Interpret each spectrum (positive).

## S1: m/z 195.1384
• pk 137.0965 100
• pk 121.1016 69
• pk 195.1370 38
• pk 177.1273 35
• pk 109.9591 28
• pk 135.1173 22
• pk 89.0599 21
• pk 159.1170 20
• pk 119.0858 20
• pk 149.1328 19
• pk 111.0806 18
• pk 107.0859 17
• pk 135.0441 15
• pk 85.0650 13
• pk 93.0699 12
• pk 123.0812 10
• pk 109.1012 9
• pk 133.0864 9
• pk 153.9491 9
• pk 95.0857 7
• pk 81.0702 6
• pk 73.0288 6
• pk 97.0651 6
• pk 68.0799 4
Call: Composition C12H19O2+; not identified further. tR 218 s.
Assigned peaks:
  73.0288: C3H5O2+
  81.0702: C6H9+
  85.0650: C5H9O+
  93.0699: C7H9+
  95.0857: C7H11+
  97.0651: C6H9O+ (loss of C6H10O)
  107.0859: C8H11+ (loss of C4H8O2)
  109.1012: C8H13+ (loss of C4H6O2)
  111.0806: C7H11O+ (loss of C5H8O)
  119.0858: C9H11+ (loss of C3H8O2)
  121.1016: C9H13+ (loss of C3H6O2)
  123.0812: C8H11O+ (loss of C4H8O)
  135.1173: C10H15+ (loss of C2H4O2)
  137.0965: C9H13O+ (loss of C3H6O)
  149.1328: C11H17+ (loss of CH2O2)
  159.1170: C12H15+ (loss of 2 H2O)
  177.1273: C12H17O+ (loss of H2O)
  195.1370: C12H19O2+ precursor

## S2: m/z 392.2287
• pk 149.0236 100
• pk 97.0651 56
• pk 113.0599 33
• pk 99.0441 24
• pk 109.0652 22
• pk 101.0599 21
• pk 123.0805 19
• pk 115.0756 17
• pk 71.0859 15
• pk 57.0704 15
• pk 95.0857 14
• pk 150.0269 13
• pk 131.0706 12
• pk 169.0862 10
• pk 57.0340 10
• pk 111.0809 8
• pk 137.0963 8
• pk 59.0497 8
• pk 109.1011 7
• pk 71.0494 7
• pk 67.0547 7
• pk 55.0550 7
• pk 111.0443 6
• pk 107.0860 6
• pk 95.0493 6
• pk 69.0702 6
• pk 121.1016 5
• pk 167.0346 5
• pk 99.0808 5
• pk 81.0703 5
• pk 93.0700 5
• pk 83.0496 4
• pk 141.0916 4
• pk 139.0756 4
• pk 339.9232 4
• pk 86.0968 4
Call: Likely formula C18H30O8 ([M+NH4]+, ion C18H34NO8+). tR 221 s.
Assigned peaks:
  55.0550: C4H7+
  57.0340: C3H5O+
  57.0704: C4H9+
  59.0497: C3H7O+
  67.0547: C5H7+
  69.0702: C5H9+
  71.0494: C4H7O+
  71.0859: C5H11+
  81.0703: C6H9+
  83.0496: C5H7O+
  93.0700: C7H9+
  95.0493: C6H7O+
  95.0857: C7H11+
  97.0651: C6H9O+
  99.0441: C5H7O2+
  99.0808: C6H11O+
  101.0599: C5H9O2+
  107.0860: C8H11+
  109.0652: C7H9O+
  109.1011: C8H13+
  111.0443: C6H7O2+
  111.0809: C7H11O+
  113.0599: C6H9O2+
  115.0756: C6H11O2+
  121.1016: C9H13+
  123.0805: C8H11O+
  131.0706: C6H11O3+
  137.0963: C9H13O+
  139.0756: C8H11O2+
  141.0916: C8H13O2+
  149.0236: C8H5O3+
  167.0346: C8H7O4+
  169.0862: C9H13O3+

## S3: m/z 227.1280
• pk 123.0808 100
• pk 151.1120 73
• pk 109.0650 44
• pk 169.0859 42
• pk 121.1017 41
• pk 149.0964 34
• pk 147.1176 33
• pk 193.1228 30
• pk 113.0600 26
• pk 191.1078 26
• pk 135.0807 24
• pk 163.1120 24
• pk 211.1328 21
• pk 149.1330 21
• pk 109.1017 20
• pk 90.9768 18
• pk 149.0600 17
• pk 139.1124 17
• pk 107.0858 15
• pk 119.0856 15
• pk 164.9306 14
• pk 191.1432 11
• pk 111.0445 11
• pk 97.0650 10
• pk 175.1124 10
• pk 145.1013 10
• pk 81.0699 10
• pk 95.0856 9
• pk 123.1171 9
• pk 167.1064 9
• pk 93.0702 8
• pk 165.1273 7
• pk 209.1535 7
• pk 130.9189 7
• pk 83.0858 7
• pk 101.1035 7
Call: Likely formula C12H18O4 ([M+H]+, ion C12H19O4+). tR 228 s.
Assigned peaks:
  81.0699: C6H9+
  83.0858: C6H11+
  93.0702: C7H9+
  95.0856: C7H11+
  97.0650: C6H9O+
  107.0858: C8H11+
  109.0650: C7H9O+
  109.1017: C8H13+
  111.0445: C6H7O2+
  113.0600: C6H9O2+
  119.0856: C9H11+
  121.1017: C9H13+
  123.0808: C8H11O+
  123.1171: C9H15+
  135.0807: C9H11O+ (loss of C3H8O3)
  139.1124: C9H15O+ (loss of C3H4O3)
  145.1013: C11H13+ (loss of CH6O4)
  147.1176: C11H15+ (loss of CH4O4)
  149.0600: C9H9O2+ (loss of C3H10O2)
  149.0964: C10H13O+ (loss of C2H6O3)
  149.1330: C11H17+ (loss of CH2O4)
  151.1120: C10H15O+ (loss of C2H4O3)
  163.1120: C11H15O+ (loss of CH2O2 + H2O)
  165.1273: C11H17O+ (loss of CH2O3)
  167.1064: C10H15O2+ (loss of C2H4O2)
  169.0859: C9H13O3+ (loss of C3H6O)
  191.1078: C12H15O2+ (loss of 2 H2O)

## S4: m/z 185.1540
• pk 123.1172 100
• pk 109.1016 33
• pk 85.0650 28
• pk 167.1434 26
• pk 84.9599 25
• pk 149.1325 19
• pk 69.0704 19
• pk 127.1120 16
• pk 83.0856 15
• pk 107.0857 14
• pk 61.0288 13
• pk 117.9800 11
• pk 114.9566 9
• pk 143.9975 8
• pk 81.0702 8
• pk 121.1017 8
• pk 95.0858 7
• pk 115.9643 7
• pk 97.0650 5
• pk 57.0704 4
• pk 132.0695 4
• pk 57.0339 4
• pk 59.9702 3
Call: Likely formula C11H20O2 ([M+H]+, ion C11H21O2+). tR 234 s.
Assigned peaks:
  57.0704: C4H9+
  61.0288: C2H5O2+
  69.0704: C5H9+
  81.0702: C6H9+
  83.0856: C6H11+
  85.0650: C5H9O+
  95.0858: C7H11+ (loss of C4H10O2)
  97.0650: C6H9O+ (loss of C5H12O)
  107.0857: C8H11+ (loss of C3H10O2)
  109.1016: C8H13+ (loss of C3H8O2)
  121.1017: C9H13+ (loss of C2H8O2)
  123.1172: C9H15+ (loss of C2H6O2)
  127.1120: C8H15O+ (loss of C3H6O)
  149.1325: C11H17+ (loss of 2 H2O)
  167.1434: C11H19O+ (loss of H2O)
Ranked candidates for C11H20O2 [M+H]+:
  undecane-2,9-dione, CCC(=O)CCCCCCC(C)=O, p=10%
  CCC(=O)C1(C)CC(O)CC1(C)C, p=4%
  none of these, p=86%

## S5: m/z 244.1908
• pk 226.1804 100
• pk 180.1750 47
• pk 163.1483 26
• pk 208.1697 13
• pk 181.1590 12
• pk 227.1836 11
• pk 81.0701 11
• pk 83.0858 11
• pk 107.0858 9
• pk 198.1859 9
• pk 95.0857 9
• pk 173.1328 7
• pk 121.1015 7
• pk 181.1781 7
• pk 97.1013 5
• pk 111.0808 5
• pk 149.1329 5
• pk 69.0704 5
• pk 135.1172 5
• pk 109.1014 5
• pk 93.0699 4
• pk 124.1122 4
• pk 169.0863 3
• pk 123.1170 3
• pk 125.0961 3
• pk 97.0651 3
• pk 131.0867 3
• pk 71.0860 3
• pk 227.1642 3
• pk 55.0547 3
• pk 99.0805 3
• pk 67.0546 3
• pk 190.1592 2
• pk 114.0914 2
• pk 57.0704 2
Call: Likely formula C13H25NO3 ([M+H]+, ion C13H26NO3+). Class: Fatty Acyls. tR 236 s.
Assigned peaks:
  69.0704: C5H9+
  81.0701: C6H9+
  83.0858: C6H11+
  95.0857: C7H11+
  97.1013: C7H13+
  107.0858: C8H11+
  109.1014: C8H13+
  111.0808: C7H11O+
  121.1015: C9H13+
  135.1172: C10H15+
  149.1329: C11H17+ (loss of C2H9NO3)
  163.1483: C12H19+ (loss of CH7NO3)
  173.1328: C13H17+ (loss of H9NO3)
  180.1750: C12H22N+ (loss of CH2O2 + H2O)
  181.1590: C12H21O+ (loss of CH5NO2)
  198.1859: C12H24NO+ (loss of CH2O2)
  208.1697: C13H22NO+ (loss of 2 H2O)
  226.1804: C13H24NO2+ (loss of H2O)
Ranked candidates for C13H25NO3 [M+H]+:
  13-amino-13-oxotridecanoic acid, NC(=O)CCCCCCCCCCCC(=O)O (in silico), p=21%
  none of these, p=79%

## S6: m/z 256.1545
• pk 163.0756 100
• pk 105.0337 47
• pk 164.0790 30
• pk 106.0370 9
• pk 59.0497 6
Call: Likely formula C13H18O4 ([M+NH4]+, ion C13H22NO4+). Class: Benzene and substituted derivatives. tR 237 s.
Assigned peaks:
  59.0497: C3H7O+
  105.0337: C7H5O+
  163.0756: C10H11O2+ (loss of C3H11NO2)
Ranked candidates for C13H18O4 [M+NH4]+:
  1-(2-hydroxypropoxy)propan-2-yl benzoate, CC(O)COCC(C)OC(=O)c1ccccc1, p=13%
  1-(1-hydroxypropan-2-yloxy)propan-2-yl benzoate, CC(CO)OCC(C)OC(=O)c1ccccc1, p=10%
  2-(2-hydroxypropoxy)propyl benzoate, CC(O)COC(C)COC(=O)c1ccccc1, p=4%
  2-(1-hydroxypropan-2-yloxy)propyl benzoate, CC(CO)OC(C)COC(=O)c1ccccc1, p=3%
  none of these, p=70%

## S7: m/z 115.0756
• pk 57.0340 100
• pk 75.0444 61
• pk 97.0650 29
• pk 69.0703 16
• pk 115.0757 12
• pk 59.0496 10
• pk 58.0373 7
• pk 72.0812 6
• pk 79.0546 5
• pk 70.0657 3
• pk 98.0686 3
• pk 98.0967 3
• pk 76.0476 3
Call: Composition C6H11O2+; not identified further. tR 254 s.
Assigned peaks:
  57.0340: C3H5O+ (loss of C3H6O)
  59.0496: C3H7O+ (loss of C3H4O)
  69.0703: C5H9+ (loss of CH2O2)
  75.0444: C3H7O2+ (loss of C3H4)
  79.0546: C6H7+ (loss of 2 H2O)
  97.0650: C6H9O+ (loss of H2O)
  115.0757: C6H11O2+ precursor

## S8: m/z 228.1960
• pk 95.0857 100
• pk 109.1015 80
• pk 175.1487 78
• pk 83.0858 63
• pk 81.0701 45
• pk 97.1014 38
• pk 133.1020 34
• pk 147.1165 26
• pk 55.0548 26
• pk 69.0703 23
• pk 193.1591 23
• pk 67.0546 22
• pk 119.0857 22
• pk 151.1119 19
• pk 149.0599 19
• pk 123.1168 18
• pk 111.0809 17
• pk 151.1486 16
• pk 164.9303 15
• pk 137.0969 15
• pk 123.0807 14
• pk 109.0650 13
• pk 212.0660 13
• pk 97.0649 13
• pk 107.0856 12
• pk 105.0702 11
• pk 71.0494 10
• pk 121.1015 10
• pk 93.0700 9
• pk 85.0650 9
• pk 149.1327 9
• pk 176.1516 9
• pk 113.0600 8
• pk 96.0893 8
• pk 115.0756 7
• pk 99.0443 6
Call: Composition C13H26NO2+; not identified further. Class: Fatty Acyls. tR 255 s.
Assigned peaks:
  55.0548: C4H7+
  67.0546: C5H7+
  69.0703: C5H9+
  71.0494: C4H7O+
  81.0701: C6H9+
  83.0858: C6H11+
  85.0650: C5H9O+
  93.0700: C7H9+
  95.0857: C7H11+
  97.0649: C6H9O+
  97.1014: C7H13+
  99.0443: C5H7O2+
  105.0702: C8H9+
  107.0856: C8H11+
  109.0650: C7H9O+
  109.1015: C8H13+
  111.0809: C7H11O+
  113.0600: C6H9O2+
  115.0756: C6H11O2+
  119.0857: C9H11+
  121.1015: C9H13+
  123.0807: C8H11O+
  123.1168: C9H15+
  133.1020: C10H13+ (loss of C3H13NO2)
  147.1165: C11H15+ (loss of C2H11NO2)
  149.1327: C11H17+ (loss of C2H9NO2)
  151.1119: C10H15O+ (loss of C3H11NO)
  151.1486: C11H19+ (loss of C2H7NO2)
  175.1487: C13H19+ (loss of 2 H2O + NH3)
  193.1591: C13H21O+ (loss of H2O + NH3)

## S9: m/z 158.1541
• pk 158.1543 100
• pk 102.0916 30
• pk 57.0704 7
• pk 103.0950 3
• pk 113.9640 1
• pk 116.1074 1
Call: Likely formula C9H19NO ([M+H]+, ion C9H20NO+). tR 256 s.
Assigned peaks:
  57.0704: C4H9+
  102.0916: C5H12NO+ (loss of C4H8)
  158.1543: C9H20NO+ precursor

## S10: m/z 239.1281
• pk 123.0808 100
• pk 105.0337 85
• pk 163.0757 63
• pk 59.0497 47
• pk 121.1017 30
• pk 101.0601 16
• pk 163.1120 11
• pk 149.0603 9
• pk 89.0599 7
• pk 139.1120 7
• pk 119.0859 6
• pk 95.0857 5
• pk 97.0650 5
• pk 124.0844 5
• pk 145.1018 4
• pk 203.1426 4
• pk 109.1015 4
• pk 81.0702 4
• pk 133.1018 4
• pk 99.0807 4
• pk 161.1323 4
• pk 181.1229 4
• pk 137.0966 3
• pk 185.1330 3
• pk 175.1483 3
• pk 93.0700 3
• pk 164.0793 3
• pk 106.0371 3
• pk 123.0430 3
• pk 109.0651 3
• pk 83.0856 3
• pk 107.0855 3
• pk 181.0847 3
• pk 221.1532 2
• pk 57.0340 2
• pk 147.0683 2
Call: Likely formula C13H18O4 ([M+H]+, ion C13H19O4+). Class: Benzene and substituted derivatives. tR 267 s.
Assigned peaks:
  59.0497: C3H7O+
  81.0702: C6H9+
  89.0599: C4H9O2+
  95.0857: C7H11+
  97.0650: C6H9O+
  101.0601: C5H9O2+
  105.0337: C7H5O+
  109.1015: C8H13+
  119.0859: C9H11+
  121.1017: C9H13+
  123.0808: C8H11O+
  139.1120: C9H15O+
  145.1018: C11H13+ (loss of C2H6O4)
  149.0603: C9H9O2+ (loss of C4H10O2)
  163.0757: C10H11O2+ (loss of C3H8O2)
  163.1120: C11H15O+ (loss of C2H4O3)

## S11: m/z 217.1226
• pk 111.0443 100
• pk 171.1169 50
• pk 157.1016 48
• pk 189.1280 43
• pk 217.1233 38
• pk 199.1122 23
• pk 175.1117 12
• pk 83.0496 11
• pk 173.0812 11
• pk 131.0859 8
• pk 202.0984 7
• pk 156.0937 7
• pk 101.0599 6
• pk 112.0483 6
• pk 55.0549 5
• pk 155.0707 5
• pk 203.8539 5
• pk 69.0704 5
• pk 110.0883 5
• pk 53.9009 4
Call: Composition C14H17O2+; not identified further. tR 277 s.
Assigned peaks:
  55.0549: C4H7+
  69.0704: C5H9+
  83.0496: C5H7O+
  101.0599: C5H9O2+
  111.0443: C6H7O2+
  131.0859: C10H11+ (loss of C4H6O2)
  157.1016: C12H13+ (loss of C2H4O2)
  171.1169: C13H15+ (loss of CH2O2)
  175.1117: C12H15O+ (loss of C2H2O)
  189.1280: C13H17O+ (loss of CO)
  199.1122: C14H15O+ (loss of H2O)
  217.1233: C14H17O2+ precursor

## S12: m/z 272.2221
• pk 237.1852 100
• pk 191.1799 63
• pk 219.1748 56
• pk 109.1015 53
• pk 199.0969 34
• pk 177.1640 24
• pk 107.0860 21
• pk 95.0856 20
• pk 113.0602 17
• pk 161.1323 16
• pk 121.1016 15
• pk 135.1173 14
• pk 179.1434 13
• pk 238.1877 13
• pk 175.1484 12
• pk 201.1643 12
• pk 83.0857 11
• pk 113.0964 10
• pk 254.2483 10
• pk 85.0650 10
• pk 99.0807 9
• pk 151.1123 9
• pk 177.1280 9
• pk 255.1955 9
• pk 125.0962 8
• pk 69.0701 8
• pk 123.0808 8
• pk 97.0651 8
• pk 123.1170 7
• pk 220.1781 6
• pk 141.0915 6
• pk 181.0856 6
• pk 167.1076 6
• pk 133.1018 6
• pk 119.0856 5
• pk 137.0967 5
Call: Likely formula C15H26O3 ([M+NH4]+, ion C15H30NO3+). tR 285 s.
Assigned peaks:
  69.0701: C5H9+
  83.0857: C6H11+
  85.0650: C5H9O+
  95.0856: C7H11+
  97.0651: C6H9O+
  99.0807: C6H11O+
  107.0860: C8H11+
  109.1015: C8H13+
  113.0602: C6H9O2+
  113.0964: C7H13O+
  119.0856: C9H11+
  121.1016: C9H13+
  123.0808: C8H11O+
  123.1170: C9H15+
  125.0962: C8H13O+
  133.1018: C10H13+
  135.1173: C10H15+
  137.0967: C9H13O+
  141.0915: C8H13O2+
  161.1323: C12H17+
  175.1484: C13H19+ (loss of C2H11NO3)
  177.1280: C12H17O+ (loss of C3H13NO2)
  177.1640: C13H21+ (loss of C2H9NO3)
  179.1434: C12H19O+ (loss of C3H11NO2)
  191.1799: C14H23+ (loss of CH7NO3)
  201.1643: C15H21+ (loss of H9NO3)
  219.1748: C15H23O+ (loss of 2 H2O + NH3)
  237.1852: C15H25O2+ (loss of H2O + NH3)
  255.1955: C15H27O3+ (loss of NH3)

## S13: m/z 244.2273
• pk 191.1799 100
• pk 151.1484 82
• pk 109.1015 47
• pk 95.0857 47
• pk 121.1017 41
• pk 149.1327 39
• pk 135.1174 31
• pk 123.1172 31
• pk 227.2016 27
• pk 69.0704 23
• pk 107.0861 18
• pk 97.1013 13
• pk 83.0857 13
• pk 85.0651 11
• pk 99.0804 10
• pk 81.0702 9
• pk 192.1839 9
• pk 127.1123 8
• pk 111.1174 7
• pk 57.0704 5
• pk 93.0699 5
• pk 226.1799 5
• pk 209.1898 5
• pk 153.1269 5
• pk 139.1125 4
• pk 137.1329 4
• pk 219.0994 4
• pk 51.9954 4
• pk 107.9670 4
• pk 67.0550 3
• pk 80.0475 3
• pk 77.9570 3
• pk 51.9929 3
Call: Composition C14H30NO2+; not identified further. tR 306 s.
Assigned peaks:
  57.0704: C4H9+
  69.0704: C5H9+
  81.0702: C6H9+
  83.0857: C6H11+
  85.0651: C5H9O+
  93.0699: C7H9+
  95.0857: C7H11+
  97.1013: C7H13+
  99.0804: C6H11O+
  107.0861: C8H11+
  109.1015: C8H13+
  111.1174: C8H15+
  121.1017: C9H13+
  123.1172: C9H15+
  127.1123: C8H15O+
  149.1327: C11H17+ (loss of C3H13NO2)
  151.1484: C11H19+ (loss of C3H11NO2)
  191.1799: C14H23+ (loss of 2 H2O + NH3)
  209.1898: C14H25O+ (loss of H2O + NH3)
  227.2016: C14H27O2+ (loss of NH3)

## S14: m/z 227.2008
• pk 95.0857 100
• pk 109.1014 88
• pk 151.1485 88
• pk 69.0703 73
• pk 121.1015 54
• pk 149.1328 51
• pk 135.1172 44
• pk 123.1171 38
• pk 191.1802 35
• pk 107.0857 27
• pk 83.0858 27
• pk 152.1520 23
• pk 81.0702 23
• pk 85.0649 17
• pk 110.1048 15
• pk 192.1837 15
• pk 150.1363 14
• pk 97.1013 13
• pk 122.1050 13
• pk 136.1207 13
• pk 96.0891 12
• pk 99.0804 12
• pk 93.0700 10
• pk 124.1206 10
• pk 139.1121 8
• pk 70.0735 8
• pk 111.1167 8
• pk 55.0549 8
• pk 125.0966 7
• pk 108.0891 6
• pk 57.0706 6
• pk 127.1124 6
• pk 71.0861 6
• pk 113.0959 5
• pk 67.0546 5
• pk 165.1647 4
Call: Likely formula C14H26O2 ([M+H]+, ion C14H27O2+). tR 306 s.
Assigned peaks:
  55.0549: C4H7+
  57.0706: C4H9+
  67.0546: C5H7+
  69.0703: C5H9+
  71.0861: C5H11+
  81.0702: C6H9+
  83.0858: C6H11+
  85.0649: C5H9O+
  93.0700: C7H9+
  95.0857: C7H11+
  97.1013: C7H13+
  99.0804: C6H11O+
  107.0857: C8H11+
  109.1014: C8H13+
  111.1167: C8H15+
  113.0959: C7H13O+
  121.1015: C9H13+
  123.1171: C9H15+
  125.0966: C8H13O+
  127.1124: C8H15O+
  139.1121: C9H15O+ (loss of C5H12O)
  149.1328: C11H17+ (loss of C3H10O2)
  151.1485: C11H19+ (loss of C3H8O2)
  165.1647: C12H21+ (loss of C2H6O2)
  191.1802: C14H23+ (loss of 2 H2O)

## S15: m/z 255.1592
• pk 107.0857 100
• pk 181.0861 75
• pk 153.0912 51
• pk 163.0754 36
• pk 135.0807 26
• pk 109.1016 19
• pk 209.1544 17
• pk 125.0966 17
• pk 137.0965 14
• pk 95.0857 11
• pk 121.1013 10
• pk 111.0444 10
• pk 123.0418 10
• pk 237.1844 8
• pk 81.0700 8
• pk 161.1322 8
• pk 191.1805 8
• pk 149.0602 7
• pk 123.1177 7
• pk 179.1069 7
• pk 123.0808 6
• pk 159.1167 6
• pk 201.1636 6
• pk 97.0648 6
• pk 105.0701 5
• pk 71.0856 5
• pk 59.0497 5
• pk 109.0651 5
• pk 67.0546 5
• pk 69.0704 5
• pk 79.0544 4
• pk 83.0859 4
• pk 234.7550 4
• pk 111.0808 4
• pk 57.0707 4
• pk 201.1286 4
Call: Likely formula C14H22O4 ([M+H]+, ion C14H23O4+). tR 309 s.
Assigned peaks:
  59.0497: C3H7O+
  67.0546: C5H7+
  69.0704: C5H9+
  71.0856: C5H11+
  79.0544: C6H7+
  81.0700: C6H9+
  83.0859: C6H11+
  95.0857: C7H11+
  97.0648: C6H9O+
  105.0701: C8H9+
  107.0857: C8H11+
  109.0651: C7H9O+
  109.1016: C8H13+
  111.0444: C6H7O2+
  111.0808: C7H11O+
  121.1013: C9H13+
  123.0808: C8H11O+
  123.1177: C9H15+
  125.0966: C8H13O+
  135.0807: C9H11O+
  137.0965: C9H13O+
  153.0912: C9H13O2+
  159.1167: C12H15+ (loss of C2H8O4)
  161.1322: C12H17+ (loss of C2H6O4)
  179.1069: C11H15O2+ (loss of C3H8O2)
  181.0861: C10H13O3+ (loss of C4H10O)
  209.1544: C13H21O2+ (loss of CH2O2)

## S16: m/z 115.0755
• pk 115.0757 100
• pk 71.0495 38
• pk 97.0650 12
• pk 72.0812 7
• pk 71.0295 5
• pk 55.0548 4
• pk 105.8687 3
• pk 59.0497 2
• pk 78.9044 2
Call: Likely formula C6H10O2 ([M+H]+, ion C6H11O2+). tR 339 s.
Assigned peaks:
  55.0548: C4H7+ (loss of C2H4O2)
  59.0497: C3H7O+ (loss of C3H4O)
  71.0495: C4H7O+ (loss of C2H4O)
  97.0650: C6H9O+ (loss of H2O)
  115.0757: C6H11O2+ precursor
Ranked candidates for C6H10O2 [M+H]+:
  2,3-hexanedione, CCCC(=O)C(C)=O, p=19%
  Hexane-2,5-dione, CC(=O)CCC(C)=O, p=8%
  ethenyl butanoate, C=COC(=O)CCC, p=5%
  none of these, p=68%

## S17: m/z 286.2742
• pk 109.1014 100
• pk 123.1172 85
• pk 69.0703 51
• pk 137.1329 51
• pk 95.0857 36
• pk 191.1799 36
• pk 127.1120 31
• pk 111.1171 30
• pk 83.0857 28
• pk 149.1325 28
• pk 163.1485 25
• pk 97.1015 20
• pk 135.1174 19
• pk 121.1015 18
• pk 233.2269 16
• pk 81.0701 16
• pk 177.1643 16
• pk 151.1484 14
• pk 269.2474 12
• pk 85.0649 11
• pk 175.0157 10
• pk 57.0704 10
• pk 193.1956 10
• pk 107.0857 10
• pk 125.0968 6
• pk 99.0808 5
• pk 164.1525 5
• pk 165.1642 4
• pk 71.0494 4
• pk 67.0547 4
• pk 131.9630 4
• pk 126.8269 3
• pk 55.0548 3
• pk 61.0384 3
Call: Likely formula C17H32O2 ([M+NH4]+, ion C17H36NO2+). tR 364 s.
Assigned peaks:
  57.0704: C4H9+
  69.0703: C5H9+
  71.0494: C4H7O+
  81.0701: C6H9+
  83.0857: C6H11+
  85.0649: C5H9O+
  95.0857: C7H11+
  97.1015: C7H13+
  99.0808: C6H11O+
  107.0857: C8H11+
  109.1014: C8H13+
  111.1171: C8H15+
  121.1015: C9H13+
  123.1172: C9H15+
  125.0968: C8H13O+
  127.1120: C8H15O+
  135.1174: C10H15+
  137.1329: C10H17+
  149.1325: C11H17+
  151.1484: C11H19+
  191.1799: C14H23+ (loss of C3H13NO2)
  193.1956: C14H25+ (loss of C3H11NO2)
  233.2269: C17H29+ (loss of 2 H2O + NH3)
  269.2474: C17H33O2+ (loss of NH3)

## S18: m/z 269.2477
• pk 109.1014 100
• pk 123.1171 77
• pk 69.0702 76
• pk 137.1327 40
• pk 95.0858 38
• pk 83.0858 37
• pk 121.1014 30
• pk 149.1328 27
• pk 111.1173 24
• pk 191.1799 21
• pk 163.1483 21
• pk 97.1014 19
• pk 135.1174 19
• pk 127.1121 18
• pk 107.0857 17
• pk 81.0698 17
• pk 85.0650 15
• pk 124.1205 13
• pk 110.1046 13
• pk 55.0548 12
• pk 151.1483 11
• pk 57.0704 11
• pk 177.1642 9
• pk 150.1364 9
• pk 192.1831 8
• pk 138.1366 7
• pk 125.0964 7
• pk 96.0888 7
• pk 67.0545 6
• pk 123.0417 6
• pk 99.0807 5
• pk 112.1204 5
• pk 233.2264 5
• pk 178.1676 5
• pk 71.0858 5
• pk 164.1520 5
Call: Likely formula C17H32O2 ([M+H]+, ion C17H33O2+). tR 364 s.
Assigned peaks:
  55.0548: C4H7+
  57.0704: C4H9+
  67.0545: C5H7+
  69.0702: C5H9+
  71.0858: C5H11+
  81.0698: C6H9+
  83.0858: C6H11+
  85.0650: C5H9O+
  95.0858: C7H11+
  97.1014: C7H13+
  99.0807: C6H11O+
  107.0857: C8H11+
  109.1014: C8H13+
  111.1173: C8H15+
  121.1014: C9H13+
  123.1171: C9H15+
  125.0964: C8H13O+
  127.1121: C8H15O+
  135.1174: C10H15+
  137.1327: C10H17+
  151.1483: C11H19+
  191.1799: C14H23+ (loss of C3H10O2)
  233.2264: C17H29+ (loss of 2 H2O)
Ranked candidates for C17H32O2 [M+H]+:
  CC(O)CC1C(C)(O)CCC2C(C)(C)CCCC21C, p=16%
  none of these, p=84%

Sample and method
Organism or sample type: Homo sapiens
Instrument: Q Exactive
Preparation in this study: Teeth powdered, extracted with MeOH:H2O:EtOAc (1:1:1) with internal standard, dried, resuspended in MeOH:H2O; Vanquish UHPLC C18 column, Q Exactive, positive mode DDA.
Material: tooth crown (enamel and dentin)
Treatment: no bleaching (control)
Method: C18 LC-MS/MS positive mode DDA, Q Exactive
Dataset: phase 3 300 human teeth samples
Keywords: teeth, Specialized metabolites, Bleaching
